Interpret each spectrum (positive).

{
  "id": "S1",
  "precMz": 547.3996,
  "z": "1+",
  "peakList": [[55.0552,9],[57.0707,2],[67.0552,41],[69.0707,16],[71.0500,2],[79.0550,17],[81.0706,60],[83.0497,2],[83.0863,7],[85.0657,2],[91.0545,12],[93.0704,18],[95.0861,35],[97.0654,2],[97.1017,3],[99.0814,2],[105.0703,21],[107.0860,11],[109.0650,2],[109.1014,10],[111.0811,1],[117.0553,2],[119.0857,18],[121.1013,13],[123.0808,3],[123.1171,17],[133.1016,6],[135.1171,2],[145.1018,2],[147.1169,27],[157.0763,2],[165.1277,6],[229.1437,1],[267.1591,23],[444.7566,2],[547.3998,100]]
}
The ion is C33H55O6+. (p = 0.97). Energy setting: 27.5.
Peak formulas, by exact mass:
- 55.0552 = C4H7+
- 67.0552 = C5H7+
- 69.0707 = C5H9+
- 79.0550 = C6H7+
- 81.0706 = C6H9+
- 83.0863 = C6H11+
- 91.0545 = C7H7+
- 93.0704 = C7H9+
- 95.0861 = C7H11+
- 97.1017 = C7H13+
- 105.0703 = C8H9+
- 107.0860 = C8H11+
- 109.1014 = C8H13+
- 119.0857 = C9H11+
- 121.1013 = C9H13+
- 123.0808 = C8H11O+
- 123.1171 = C9H15+
- 133.1016 = C10H13+
- 135.1171 = C10H15+
- 147.1169 = C11H15+
- 165.1277 = C11H17O+
- 267.1591 = C15H23O4+
- 547.3998 = C33H55O6+ precursor

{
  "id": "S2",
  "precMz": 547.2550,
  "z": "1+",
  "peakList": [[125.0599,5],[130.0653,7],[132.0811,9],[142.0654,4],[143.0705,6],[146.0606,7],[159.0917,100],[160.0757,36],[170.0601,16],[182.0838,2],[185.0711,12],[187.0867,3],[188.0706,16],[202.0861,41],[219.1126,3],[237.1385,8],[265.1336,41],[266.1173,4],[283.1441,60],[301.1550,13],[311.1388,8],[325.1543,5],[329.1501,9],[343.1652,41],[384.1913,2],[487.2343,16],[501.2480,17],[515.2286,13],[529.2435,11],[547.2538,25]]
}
Likely formula C30H34N4O6 ([M+H]+, ion C30H35N4O6+). Likely class: Carboxylic acids and derivatives. (p = 0.99). Energy setting: 27.5.
Peak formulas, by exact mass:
- 125.0599 = C7H9O2+
- 130.0653 = C9H8N+
- 132.0811 = C9H10N+
- 143.0705 = C7H11O3+
- 146.0606 = C9H8NO+
- 159.0917 = C10H11N2+
- 160.0757 = C10H10NO+
- 170.0601 = C11H8NO+
- 185.0711 = C11H9N2O+
- 188.0706 = C11H10NO2+
- 202.0861 = C12H12NO2+
- 237.1385 = C16H17N2+
- 265.1336 = C17H17N2O+
- 283.1441 = C17H19N2O2+
- 301.1550 = C17H21N2O3+
- 311.1388 = C18H19N2O3+
- 325.1543 = C19H21N2O3+
- 329.1501 = C18H21N2O4+
- 343.1652 = C19H23N2O4+
- 487.2343 = C28H31N4O4+ (loss of C2H4O2)
- 515.2286 = C29H31N4O5+ (loss of CH4O)
- 529.2435 = C30H33N4O5+ (loss of H2O)
- 547.2538 = C30H35N4O6+ precursor
Structure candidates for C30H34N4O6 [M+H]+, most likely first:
- COC(=O)C(Cc1c[nH]c2ccccc12)NC(=O)CCCCCC(=O)NC(Cc1c[nH]c2ccccc12)C(=O)O (in silico) (0.24)
- other (0.76)

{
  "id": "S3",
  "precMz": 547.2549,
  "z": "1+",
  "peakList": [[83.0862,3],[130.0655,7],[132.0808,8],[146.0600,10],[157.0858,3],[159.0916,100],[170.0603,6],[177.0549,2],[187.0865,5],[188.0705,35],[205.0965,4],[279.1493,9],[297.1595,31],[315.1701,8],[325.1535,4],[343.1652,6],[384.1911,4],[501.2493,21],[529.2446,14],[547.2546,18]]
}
Likely formula C30H34N4O6 ([M+H]+, ion C30H35N4O6+). (p = 0.99). Energy setting: 27.5.
Peak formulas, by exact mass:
- 130.0655 = C9H8N+
- 132.0808 = C9H10N+
- 146.0600 = C9H8NO+
- 159.0916 = C10H11N2+
- 170.0603 = C11H8NO+
- 187.0865 = C11H11N2O+
- 188.0705 = C11H10NO2+
- 279.1493 = C18H19N2O+
- 297.1595 = C18H21N2O2+
- 315.1701 = C18H23N2O3+
- 343.1652 = C19H23N2O4+
- 501.2493 = C29H33N4O4+ (loss of CH2O2)
- 529.2446 = C30H33N4O5+ (loss of H2O)
- 547.2546 = C30H35N4O6+ precursor
Structure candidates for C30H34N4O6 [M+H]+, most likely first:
- O=C(CCCCCCC(=O)NC(Cc1c[nH]c2ccccc12)C(=O)O)NC(Cc1c[nH]c2ccccc12)C(=O)O (in silico) (0.20)
- other (0.80)

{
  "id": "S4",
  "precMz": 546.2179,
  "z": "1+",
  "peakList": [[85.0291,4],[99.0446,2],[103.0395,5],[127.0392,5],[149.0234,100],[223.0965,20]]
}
Tentative composition C24H36NO13+. (p = 0.51). Energy setting: 27.5.
Peak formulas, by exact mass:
- 85.0291 = C4H5O2+
- 103.0395 = C4H7O3+
- 127.0392 = C6H7O3+
- 149.0234 = C8H5O3+
- 223.0965 = C12H15O4+

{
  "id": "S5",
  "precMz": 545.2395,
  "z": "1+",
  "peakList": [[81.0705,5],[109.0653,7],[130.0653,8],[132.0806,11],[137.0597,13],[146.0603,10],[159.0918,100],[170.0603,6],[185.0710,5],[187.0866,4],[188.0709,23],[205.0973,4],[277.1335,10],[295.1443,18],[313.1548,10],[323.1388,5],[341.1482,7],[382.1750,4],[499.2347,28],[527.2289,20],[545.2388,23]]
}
Likely formula C30H32N4O6 ([M+H]+, ion C30H33N4O6+). (p = 0.96). Energy setting: 27.5.
Peak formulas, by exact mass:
- 81.0705 = C6H9+
- 109.0653 = C7H9O+
- 130.0653 = C9H8N+
- 132.0806 = C9H10N+
- 137.0597 = C8H9O2+
- 146.0603 = C9H8NO+
- 159.0918 = C10H11N2+
- 170.0603 = C11H8NO+
- 185.0710 = C11H9N2O+
- 187.0866 = C11H11N2O+
- 188.0709 = C11H10NO2+
- 277.1335 = C18H17N2O+
- 295.1443 = C18H19N2O2+
- 313.1548 = C18H21N2O3+
- 323.1388 = C19H19N2O3+
- 499.2347 = C29H31N4O4+ (loss of CH2O2)
- 527.2289 = C30H31N4O5+ (loss of H2O)
- 545.2388 = C30H33N4O6+ precursor

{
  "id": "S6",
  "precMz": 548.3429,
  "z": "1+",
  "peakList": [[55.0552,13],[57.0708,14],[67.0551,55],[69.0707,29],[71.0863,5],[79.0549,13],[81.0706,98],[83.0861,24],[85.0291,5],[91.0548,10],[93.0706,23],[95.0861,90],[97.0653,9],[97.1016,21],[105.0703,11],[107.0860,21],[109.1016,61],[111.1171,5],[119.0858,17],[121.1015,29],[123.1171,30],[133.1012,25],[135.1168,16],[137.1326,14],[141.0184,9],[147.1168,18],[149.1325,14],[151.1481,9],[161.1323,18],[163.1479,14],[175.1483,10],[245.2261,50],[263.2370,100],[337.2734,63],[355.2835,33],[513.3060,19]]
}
Likely formula C27H46O10 ([M+NH4]+, ion C27H50NO10+). (p = 0.99). Energy setting: 27.5.
Peak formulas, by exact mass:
- 55.0552 = C4H7+
- 57.0708 = C4H9+
- 67.0551 = C5H7+
- 69.0707 = C5H9+
- 71.0863 = C5H11+
- 79.0549 = C6H7+
- 81.0706 = C6H9+
- 83.0861 = C6H11+
- 85.0291 = C4H5O2+
- 91.0548 = C7H7+
- 93.0706 = C7H9+
- 95.0861 = C7H11+
- 97.0653 = C6H9O+
- 97.1016 = C7H13+
- 105.0703 = C8H9+
- 107.0860 = C8H11+
- 109.1016 = C8H13+
- 111.1171 = C8H15+
- 119.0858 = C9H11+
- 121.1015 = C9H13+
- 123.1171 = C9H15+
- 133.1012 = C10H13+
- 135.1168 = C10H15+
- 137.1326 = C10H17+
- 141.0184 = C6H5O4+
- 147.1168 = C11H15+
- 149.1325 = C11H17+
- 151.1481 = C11H19+
- 161.1323 = C12H17+
- 163.1479 = C12H19+
- 175.1483 = C13H19+
- 245.2261 = C18H29+
- 263.2370 = C18H31O+
- 337.2734 = C21H37O3+
- 513.3060 = C27H45O9+ (loss of H2O + NH3)
Structure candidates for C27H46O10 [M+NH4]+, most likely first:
- CCCCCC=CCC=CCCCCCCCC(=O)OCC(O)COC1OC(C(=O)O)C(O)C(O)C1O (0.20)
- other (0.80)

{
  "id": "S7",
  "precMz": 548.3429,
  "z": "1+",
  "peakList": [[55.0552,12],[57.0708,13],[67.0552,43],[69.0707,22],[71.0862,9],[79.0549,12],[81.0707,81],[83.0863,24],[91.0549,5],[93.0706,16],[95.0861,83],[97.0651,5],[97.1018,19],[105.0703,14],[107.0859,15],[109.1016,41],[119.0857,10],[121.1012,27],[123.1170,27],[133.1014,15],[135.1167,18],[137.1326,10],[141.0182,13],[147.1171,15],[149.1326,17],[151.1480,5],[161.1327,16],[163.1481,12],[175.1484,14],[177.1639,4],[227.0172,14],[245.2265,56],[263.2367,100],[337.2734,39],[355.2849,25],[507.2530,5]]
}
Likely formula C27H46O10 ([M+NH4]+, ion C27H50NO10+). Likely class: Fatty Acyls. (p = 0.90). Energy setting: 27.5.
Peak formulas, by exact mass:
- 55.0552 = C4H7+
- 57.0708 = C4H9+
- 67.0552 = C5H7+
- 69.0707 = C5H9+
- 71.0862 = C5H11+
- 79.0549 = C6H7+
- 81.0707 = C6H9+
- 83.0863 = C6H11+
- 91.0549 = C7H7+
- 93.0706 = C7H9+
- 95.0861 = C7H11+
- 97.0651 = C6H9O+
- 97.1018 = C7H13+
- 105.0703 = C8H9+
- 107.0859 = C8H11+
- 109.1016 = C8H13+
- 119.0857 = C9H11+
- 121.1012 = C9H13+
- 123.1170 = C9H15+
- 133.1014 = C10H13+
- 135.1167 = C10H15+
- 137.1326 = C10H17+
- 141.0182 = C6H5O4+
- 147.1171 = C11H15+
- 149.1326 = C11H17+
- 151.1480 = C11H19+
- 161.1327 = C12H17+
- 163.1481 = C12H19+
- 175.1484 = C13H19+
- 177.1639 = C13H21+
- 245.2265 = C18H29+
- 263.2367 = C18H31O+
- 337.2734 = C21H37O3+
- 355.2849 = C21H39O4+ (loss of C6H11NO6)

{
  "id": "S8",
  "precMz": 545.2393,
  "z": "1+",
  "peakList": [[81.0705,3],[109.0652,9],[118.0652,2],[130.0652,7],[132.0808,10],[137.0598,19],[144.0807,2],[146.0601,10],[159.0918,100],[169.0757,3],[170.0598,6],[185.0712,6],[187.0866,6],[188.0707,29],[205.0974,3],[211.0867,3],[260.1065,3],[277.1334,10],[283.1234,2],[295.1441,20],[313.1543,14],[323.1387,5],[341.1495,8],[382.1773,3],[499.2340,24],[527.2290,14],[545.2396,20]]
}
Likely formula C30H32N4O6 ([M+H]+, ion C30H33N4O6+). (p = 0.96). Energy setting: 27.5.
Peak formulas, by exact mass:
- 109.0652 = C7H9O+
- 130.0652 = C9H8N+
- 132.0808 = C9H10N+
- 137.0598 = C8H9O2+
- 146.0601 = C9H8NO+
- 159.0918 = C10H11N2+
- 170.0598 = C11H8NO+
- 185.0712 = C11H9N2O+
- 187.0866 = C11H11N2O+
- 188.0707 = C11H10NO2+
- 277.1334 = C18H17N2O+
- 295.1441 = C18H19N2O2+
- 313.1543 = C18H21N2O3+
- 323.1387 = C19H19N2O3+
- 341.1495 = C19H21N2O4+
- 499.2340 = C29H31N4O4+ (loss of CH2O2)
- 527.2290 = C30H31N4O5+ (loss of H2O)
- 545.2396 = C30H33N4O6+ precursor

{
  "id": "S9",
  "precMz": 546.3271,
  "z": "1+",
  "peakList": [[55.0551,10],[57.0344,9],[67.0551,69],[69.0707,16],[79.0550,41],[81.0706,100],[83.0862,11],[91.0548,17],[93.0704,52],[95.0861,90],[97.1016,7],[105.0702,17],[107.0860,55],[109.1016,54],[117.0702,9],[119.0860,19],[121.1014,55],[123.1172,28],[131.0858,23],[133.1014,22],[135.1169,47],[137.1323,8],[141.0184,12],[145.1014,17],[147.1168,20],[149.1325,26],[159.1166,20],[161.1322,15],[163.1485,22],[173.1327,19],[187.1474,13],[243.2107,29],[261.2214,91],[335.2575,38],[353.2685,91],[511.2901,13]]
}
Likely formula C27H44O10 ([M+NH4]+, ion C27H48NO10+). (p = 0.99). Energy setting: 27.5.
Peak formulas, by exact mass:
- 55.0551 = C4H7+
- 57.0344 = C3H5O+
- 67.0551 = C5H7+
- 69.0707 = C5H9+
- 79.0550 = C6H7+
- 81.0706 = C6H9+
- 83.0862 = C6H11+
- 91.0548 = C7H7+
- 93.0704 = C7H9+
- 95.0861 = C7H11+
- 97.1016 = C7H13+
- 105.0702 = C8H9+
- 107.0860 = C8H11+
- 109.1016 = C8H13+
- 117.0702 = C9H9+
- 119.0860 = C9H11+
- 121.1014 = C9H13+
- 123.1172 = C9H15+
- 131.0858 = C10H11+
- 133.1014 = C10H13+
- 135.1169 = C10H15+
- 137.1323 = C10H17+
- 141.0184 = C6H5O4+
- 145.1014 = C11H13+
- 147.1168 = C11H15+
- 149.1325 = C11H17+
- 159.1166 = C12H15+
- 161.1322 = C12H17+
- 163.1485 = C12H19+
- 173.1327 = C13H17+
- 243.2107 = C18H27+
- 261.2214 = C18H29O+
- 335.2575 = C21H35O3+
- 353.2685 = C21H37O4+ (loss of C6H11NO6)
- 511.2901 = C27H43O9+ (loss of H2O + NH3)
Structure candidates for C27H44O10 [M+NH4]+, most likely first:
- CCC=CCC=CCC=CCCCCCCCC(=O)OCC(O)COC1OC(C(=O)O)C(O)C(O)C1O (in silico) (0.13)
- other (0.87)

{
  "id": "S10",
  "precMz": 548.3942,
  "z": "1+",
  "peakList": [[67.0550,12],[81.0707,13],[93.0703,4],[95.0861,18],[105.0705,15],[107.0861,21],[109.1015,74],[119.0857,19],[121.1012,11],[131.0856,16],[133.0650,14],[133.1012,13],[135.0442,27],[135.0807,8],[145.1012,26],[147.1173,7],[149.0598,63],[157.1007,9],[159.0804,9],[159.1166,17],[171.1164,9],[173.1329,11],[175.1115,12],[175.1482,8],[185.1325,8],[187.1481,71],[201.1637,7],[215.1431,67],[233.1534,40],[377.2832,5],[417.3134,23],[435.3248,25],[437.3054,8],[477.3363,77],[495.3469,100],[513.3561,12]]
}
The ion is C32H54NO6+. (p = 0.99). Energy setting: 27.5.
Peak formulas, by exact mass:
- 67.0550 = C5H7+
- 81.0707 = C6H9+
- 93.0703 = C7H9+
- 95.0861 = C7H11+
- 105.0705 = C8H9+
- 107.0861 = C8H11+
- 109.1015 = C8H13+
- 119.0857 = C9H11+
- 121.1012 = C9H13+
- 131.0856 = C10H11+
- 133.0650 = C9H9O+
- 133.1012 = C10H13+
- 135.0442 = C8H7O2+
- 135.0807 = C9H11O+
- 145.1012 = C11H13+
- 147.1173 = C11H15+
- 149.0598 = C9H9O2+
- 157.1007 = C12H13+
- 159.0804 = C11H11O+
- 159.1166 = C12H15+
- 171.1164 = C13H15+
- 173.1329 = C13H17+
- 175.1115 = C12H15O+
- 175.1482 = C13H19+
- 185.1325 = C14H17+
- 187.1481 = C14H19+
- 201.1637 = C15H21+
- 215.1431 = C15H19O+
- 233.1534 = C15H21O2+
- 437.3054 = C29H41O3+ (loss of C3H13NO3)
- 477.3363 = C32H45O3+ (loss of H9NO3)
- 495.3469 = C32H47O4+ (loss of 2 H2O + NH3)

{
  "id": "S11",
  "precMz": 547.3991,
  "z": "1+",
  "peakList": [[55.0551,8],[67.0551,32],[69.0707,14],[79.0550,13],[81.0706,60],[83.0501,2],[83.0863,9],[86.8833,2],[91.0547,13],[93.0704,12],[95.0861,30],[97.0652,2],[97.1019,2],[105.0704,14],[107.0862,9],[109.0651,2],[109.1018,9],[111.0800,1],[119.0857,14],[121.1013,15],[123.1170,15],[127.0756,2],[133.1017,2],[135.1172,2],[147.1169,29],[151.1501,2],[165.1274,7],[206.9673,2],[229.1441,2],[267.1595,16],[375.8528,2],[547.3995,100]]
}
The ion is C33H55O6+. (p = 0.97). Energy setting: 27.5.
Peak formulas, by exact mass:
- 55.0551 = C4H7+
- 67.0551 = C5H7+
- 69.0707 = C5H9+
- 79.0550 = C6H7+
- 81.0706 = C6H9+
- 83.0863 = C6H11+
- 91.0547 = C7H7+
- 93.0704 = C7H9+
- 95.0861 = C7H11+
- 105.0704 = C8H9+
- 107.0862 = C8H11+
- 109.1018 = C8H13+
- 119.0857 = C9H11+
- 121.1013 = C9H13+
- 123.1170 = C9H15+
- 147.1169 = C11H15+
- 165.1274 = C11H17O+
- 267.1595 = C15H23O4+
- 547.3995 = C33H55O6+ precursor

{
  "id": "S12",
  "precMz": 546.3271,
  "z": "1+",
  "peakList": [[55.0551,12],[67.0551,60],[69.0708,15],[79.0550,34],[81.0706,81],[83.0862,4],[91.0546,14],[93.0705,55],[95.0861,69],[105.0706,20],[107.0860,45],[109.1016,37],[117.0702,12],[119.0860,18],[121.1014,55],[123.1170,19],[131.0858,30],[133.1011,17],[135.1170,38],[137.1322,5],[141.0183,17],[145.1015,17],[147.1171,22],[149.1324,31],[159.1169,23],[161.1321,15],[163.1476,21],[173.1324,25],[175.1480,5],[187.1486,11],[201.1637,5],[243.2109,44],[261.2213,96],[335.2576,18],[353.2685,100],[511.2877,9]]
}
Likely formula C27H44O10 ([M+NH4]+, ion C27H48NO10+). Likely class: Fatty Acyls. (p = 0.93). Energy setting: 27.5.
Peak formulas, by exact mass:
- 55.0551 = C4H7+
- 67.0551 = C5H7+
- 69.0708 = C5H9+
- 79.0550 = C6H7+
- 81.0706 = C6H9+
- 83.0862 = C6H11+
- 91.0546 = C7H7+
- 93.0705 = C7H9+
- 95.0861 = C7H11+
- 105.0706 = C8H9+
- 107.0860 = C8H11+
- 109.1016 = C8H13+
- 117.0702 = C9H9+
- 119.0860 = C9H11+
- 121.1014 = C9H13+
- 123.1170 = C9H15+
- 131.0858 = C10H11+
- 133.1011 = C10H13+
- 135.1170 = C10H15+
- 137.1322 = C10H17+
- 141.0183 = C6H5O4+
- 145.1015 = C11H13+
- 147.1171 = C11H15+
- 149.1324 = C11H17+
- 159.1169 = C12H15+
- 161.1321 = C12H17+
- 163.1476 = C12H19+
- 173.1324 = C13H17+
- 175.1480 = C13H19+
- 187.1486 = C14H19+
- 201.1637 = C15H21+
- 243.2109 = C18H27+
- 261.2213 = C18H29O+
- 335.2576 = C21H35O3+
- 353.2685 = C21H37O4+ (loss of C6H11NO6)

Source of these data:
Source given for the study: Astragalus membranaceus
Mass spectrometer: Q Exactive
Study: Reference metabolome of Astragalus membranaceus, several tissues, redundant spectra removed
